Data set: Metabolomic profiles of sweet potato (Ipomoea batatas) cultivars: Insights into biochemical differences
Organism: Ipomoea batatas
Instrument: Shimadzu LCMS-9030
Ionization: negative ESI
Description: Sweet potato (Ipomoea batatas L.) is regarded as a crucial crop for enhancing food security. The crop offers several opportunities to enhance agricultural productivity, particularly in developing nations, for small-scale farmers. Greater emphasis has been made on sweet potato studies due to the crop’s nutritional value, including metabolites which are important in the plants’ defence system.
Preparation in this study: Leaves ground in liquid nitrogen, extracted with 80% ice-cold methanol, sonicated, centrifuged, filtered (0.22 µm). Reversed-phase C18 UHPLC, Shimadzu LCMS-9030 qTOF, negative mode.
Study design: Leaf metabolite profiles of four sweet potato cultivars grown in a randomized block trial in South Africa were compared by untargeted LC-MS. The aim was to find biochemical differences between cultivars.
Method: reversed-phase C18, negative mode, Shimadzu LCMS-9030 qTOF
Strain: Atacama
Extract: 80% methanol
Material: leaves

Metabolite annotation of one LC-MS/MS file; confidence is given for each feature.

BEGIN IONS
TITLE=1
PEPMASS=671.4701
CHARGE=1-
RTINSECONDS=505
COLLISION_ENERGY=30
152.9967 60 C3H6O5P-
255.2335 100 C16H31O2-
279.2353 66
409.2371 46 C19H38O7P-
END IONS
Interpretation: C37H68O8P-; most likely C37H69O8P as [M-H]-. No structure assigned. Class: Glycerophospholipids.

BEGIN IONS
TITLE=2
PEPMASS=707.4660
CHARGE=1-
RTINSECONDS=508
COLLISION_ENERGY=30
167.0095 5
277.2176 100 C18H29O2-
278.0606 3
278.2206 4
279.2329 53 C18H31O2-
445.2396 8
447.2504 7 C22H40O7P-
707.4627 9 C40H68O8P- (precursor)
END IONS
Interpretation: C40H68O8P-; most likely C40H69O8P as [M-H]-. No structure assigned.
Ranked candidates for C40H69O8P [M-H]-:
CCCCCC=CCC=CCC=CCCCCC(=O)OCC(COP(=O)(O)OC)OC(=O)CCCCCCCC=CCC=CCCCCC (in silico): 0.16
other: 0.84

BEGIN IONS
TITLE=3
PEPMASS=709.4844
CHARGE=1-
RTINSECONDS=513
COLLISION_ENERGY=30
277.2171 9 C18H29O2-
278.2238 5
279.2333 100 C18H31O2-
281.2490 10 C18H33O2-
447.2525 7 C22H40O7P-
709.4824 10 C40H70O8P- (precursor)
END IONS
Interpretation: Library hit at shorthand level: *OCC(COP(=O)(O)OC)O* with * = 2 chains, 36:4 in total | C40H71O8P | [M-H]-.

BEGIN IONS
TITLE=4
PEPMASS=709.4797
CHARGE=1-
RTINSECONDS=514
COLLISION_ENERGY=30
277.2182 18 C18H29O2-
279.2328 100 C18H31O2-
281.2481 9 C18H33O2-
447.2487 5
709.4824 8 C40H70O8P- (precursor)
END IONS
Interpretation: C40H70O8P-; most likely C40H71O8P as [M-H]-. No structure assigned. Class: Glycerophospholipids.
Ranked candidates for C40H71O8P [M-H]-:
CCC=CCC=CCC=CCCCCCCCC(=O)OC(COC(=O)CCCCCCCC=CCCCCCCCC)COP(=O)(O)OC: 0.25
CCC=CCC=CCC=CCCCCCCCCCC(=O)OC(COC(=O)CCCCCCCC=CCCCCCC)COP(=O)(O)OC: 0.07
CCCCC=CCC=CCCCCCCCC(=O)OCC(COP(=O)(O)OCC)OC(=O)CCCCCCCC=CCC=CCCCCC: 0.06
CCCC=CCC=CCCCCCCCC(=O)OCC(COP(=O)(O)OCCC)OC(=O)CCCCCCCC=CCC=CCCCCC: 0.04
other: 0.58

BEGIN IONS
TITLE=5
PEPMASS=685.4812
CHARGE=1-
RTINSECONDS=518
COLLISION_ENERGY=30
255.2326 46 C16H31O2-
279.2338 100 C18H31O2-
423.2542 5
685.4816 9 C38H70O8P- (precursor)
END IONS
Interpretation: C38H70O8P-; most likely C38H71O8P as [M-H]-. No structure assigned. Class: Glycerophospholipids.
Ranked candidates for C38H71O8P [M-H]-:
CCCCCC=CCC=CCCCCCCCC(=O)OCC(COP(=O)(O)OC)OC(=O)CCCCCCCCCCCCCCC (in silico): 0.13
CCCCCCC=CCCCCCCCC(=O)OCC(COP(=O)(O)OC)OC(=O)CCCCCCCC=CCCCCCCCC: 0.11
CCCCCCCC=CCCCCCCCC(=O)OCC(COP(=O)(O)OC)OC(=O)CCCCCCCC=CCCCCCCC: 0.04
other: 0.72

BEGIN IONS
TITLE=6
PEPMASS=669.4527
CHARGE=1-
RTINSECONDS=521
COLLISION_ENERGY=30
152.9957 48 C3H6O5P-
255.2336 100 C16H31O2-
277.2176 34 C18H29O2-
391.2273 32
409.2388 21
413.2086 9 C21H34O6P-
669.4579 14
END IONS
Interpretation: [M-H]- of PA 16:0_18:3, C37H67O8P (rule-based lipid annotation).

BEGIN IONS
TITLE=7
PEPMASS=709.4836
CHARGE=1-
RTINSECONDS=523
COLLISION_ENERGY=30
110.9862 3 CH4O4P-
277.2160 12 C18H29O2-
278.2214 11
279.2324 100 C18H31O2-
280.2351 3
281.2471 10
447.2500 8 C22H40O7P-
709.4835 16 C40H70O8P- (precursor)
END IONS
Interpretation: C40H71O8P, seen as [M-H]-: *OCC(COP(=O)(O)OC)O* with * = 2 chains, 36:4 in total.

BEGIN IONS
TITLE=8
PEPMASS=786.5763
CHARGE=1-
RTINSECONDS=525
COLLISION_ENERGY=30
179.0576 11
560.5070 29 C36H66NO3-
578.5135 11 C36H68NO4-
740.5701 100 C42H78NO9-
END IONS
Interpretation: The ion is C43H80NO11-. Class: Sphingolipids.

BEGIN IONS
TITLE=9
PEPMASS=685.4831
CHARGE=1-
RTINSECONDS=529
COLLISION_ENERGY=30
167.0108 3
255.2327 35 C16H31O2-
279.2332 100 C18H31O2-
423.2540 5
685.4813 11 C38H70O8P- (precursor)
END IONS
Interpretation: C38H70O8P-; most likely C38H71O8P as [M-H]-. No structure assigned. Class: Glycerophospholipids.
Ranked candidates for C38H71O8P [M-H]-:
CCCCCC=CCC=CCCCCCCCC(=O)OCC(COP(=O)(O)OC)OC(=O)CCCCCCCCCCCCCCC (in silico): 0.13
CCCCCCC=CCCCCCCCC(=O)OCC(COP(=O)(O)OC)OC(=O)CCCCCCCC=CCCCCCCCC: 0.11
CCCCCCCC=CCCCCCCCC(=O)OCC(COP(=O)(O)OC)OC(=O)CCCCCCCC=CCCCCCCC: 0.04
other: 0.72

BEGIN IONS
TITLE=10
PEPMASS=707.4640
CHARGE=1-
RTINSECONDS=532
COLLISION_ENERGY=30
277.2172 100 C18H29O2-
277.7461 11
278.2195 16
279.2323 76 C18H31O2-
397.1015 6
702.0836 9
END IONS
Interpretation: C40H68O8P-; most likely C40H69O8P as [M-H]-. No structure assigned.
Ranked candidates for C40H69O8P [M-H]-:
CCCCCC=CCC=CCC=CCCCCC(=O)OCC(COP(=O)(O)OC)OC(=O)CCCCCCCC=CCC=CCCCCC (in silico): 0.16
other: 0.84

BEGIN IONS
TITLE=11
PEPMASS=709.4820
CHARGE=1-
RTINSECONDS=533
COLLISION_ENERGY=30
277.2167 15 C18H29O2-
279.2328 100 C18H31O2-
281.2471 19
447.2550 9
END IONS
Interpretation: C40H70O8P-; most likely C40H71O8P as [M-H]-. No structure assigned.
Ranked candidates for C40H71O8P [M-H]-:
CCC=CCC=CCC=CCCCCCCCC(=O)OC(COC(=O)CCCCCCCC=CCCCCCCCC)COP(=O)(O)OC: 0.25
CCC=CCC=CCC=CCCCCCCCCCC(=O)OC(COC(=O)CCCCCCCC=CCCCCCC)COP(=O)(O)OC: 0.07
CCCCC=CCC=CCCCCCCCC(=O)OCC(COP(=O)(O)OCC)OC(=O)CCCCCCCC=CCC=CCCCCC: 0.06
CCCC=CCC=CCCCCCCCC(=O)OCC(COP(=O)(O)OCCC)OC(=O)CCCCCCCC=CCC=CCCCCC: 0.04
other: 0.58

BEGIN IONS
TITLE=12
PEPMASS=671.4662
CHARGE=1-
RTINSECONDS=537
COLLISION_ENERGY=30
152.9951 32 C3H6O5P-
255.2323 100 C16H31O2-
279.2298 40
409.2388 28
END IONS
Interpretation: C37H68O8P-; most likely C37H69O8P as [M-H]-. No structure assigned. Class: Glycerophospholipids.
